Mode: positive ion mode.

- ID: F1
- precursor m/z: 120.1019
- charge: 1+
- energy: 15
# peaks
102.0912/100% (C5H12NO+ (loss of H2O))|108.0798/16%|108.0683/15%
Interpretation: Ion formula C5H14NO2+; adduct and structure open. Confidence 0.95. Retention 6.9 min.

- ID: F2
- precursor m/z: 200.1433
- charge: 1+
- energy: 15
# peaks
200.1436/100% (C14H18N+ precursor)|185.1200/77% (C13H15N+•)|184.1122/58% (C13H14N+ (loss of CH4))|170.0973/30% (C12H12N+ (loss of C2H6))|186.1243/14%|156.0802/10% (C11H10N+ (loss of C3H8))|146.0959/8% (C10H12N+ (loss of C4H6))|169.0900/8%|
130.0642/7% (C9H8N+ (loss of C5H10))|158.0952/7%|155.0731/7%|158.0993/7%|172.1142/7%|185.0854/6%|171.1036/5%|154.0669/5%|
168.0836/5%|160.1127/5% (C11H14N+ (loss of C3H4))|144.0822/5% (C10H10N+ (loss of C4H8))|134.9101/4%|143.0721/4%|171.0970/4%
Interpretation: Ion formula C14H18N+; adduct and structure open. Confidence 0.93. Retention 0.3 min.

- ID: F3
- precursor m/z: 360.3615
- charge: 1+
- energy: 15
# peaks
360.3610/100% (C25H46N+ precursor)|119.0858/82% (C9H11+)|268.2996/46% (C18H38N+ (loss of C7H8))|240.2689/22% (C16H34N+ (loss of C9H12))|117.0693/14% (C9H9+)|269.3034/10%|242.2826/6%|241.2703/5%|
120.0873/5%|103.0562/4%|120.0906/4%|198.1381/3%|107.0833/3%|164.1417/2%|104.0624/2%|323.2249/2%|
298.1820/2%|118.0736/2%
Interpretation: Ion formula C25H46N+; adduct and structure open. Likely class: Benzene and substituted derivatives. Confidence 0.99. Retention 1.6 min.

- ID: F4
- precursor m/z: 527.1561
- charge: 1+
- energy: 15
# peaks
527.1553/100% (C26H20FN8O4+ precursor)|467.1358/13% (C24H16FN8O2+ (loss of C2H4O2))|365.1057/11%|347.0934/9%|129.1009/4%|204.0587/2%|467.9295/2%|348.0995/2%|
386.6901/2%|472.3255/2%|367.1136/2%|173.1136/1%|305.0867/1%|511.1536/1%|468.1378/1%|407.1158/1%|
133.0848/1%|408.2889/1%|468.1468/1%|155.0800/1%|192.1213/1%|357.1517/1% (C22H18FN4+ (loss of C4H2N4O4))
Interpretation: Level 4: C26H19FN8O4 | [M+H]+. Retention 12.1 min.

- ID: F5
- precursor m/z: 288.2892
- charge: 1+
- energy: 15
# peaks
288.2890/100% (C17H38NO2+ precursor)|106.0863/13% (C4H12NO2+ (loss of C13H26))|227.1985/3%|270.2788/3% (C17H36NO+ (loss of H2O))|187.8503/1%|134.0963/1%|151.0569/1%|155.8280/1%|
204.1031/1%|228.8715/1%|105.0696/1%|140.0167/1%|234.1747/1%|146.0993/1%|198.1162/1%|236.2254/1%|
255.7527/1%|120.0593/1%|172.0959/1%|120.1562/1%|187.1224/1%|112.0333/1%
Interpretation: Ion formula C17H38NO2+; adduct and structure open. Confidence 0.92. Retention 1.4 min.
Possible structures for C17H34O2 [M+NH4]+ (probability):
Methyl hexadecanoate, CCCCCCCCCCCCCCCC(=O)OC, p=10%
FA 17:0, CCCCCCCCCCCCCCCCC(=O)O, p=4%
something else, p=86%

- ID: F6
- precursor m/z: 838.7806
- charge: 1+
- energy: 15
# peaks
565.5186/100% (C36H69O4+)|551.4995/51%|566.5196/50%|579.5308/45%|537.4818/31%|580.5363/23%|538.4904/16%|552.4919/14%|
567.5282/13%|563.5072/11%|552.5037/11%|578.5131/10%|275.1894/9%|838.7851/8% (C52H104NO6+ precursor)|222.0922/8%|564.4977/7%|
227.1984/7%|283.0479/6%|593.5515/6% (C38H73O4+)|645.0211/6%|538.4787/6%|581.5312/6%
Interpretation: Lipid: TG 49:0 (C52H100O6, [M+NH4]+). Retention 16.3 min.

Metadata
Instrument: Waters SYNAPT G2-S
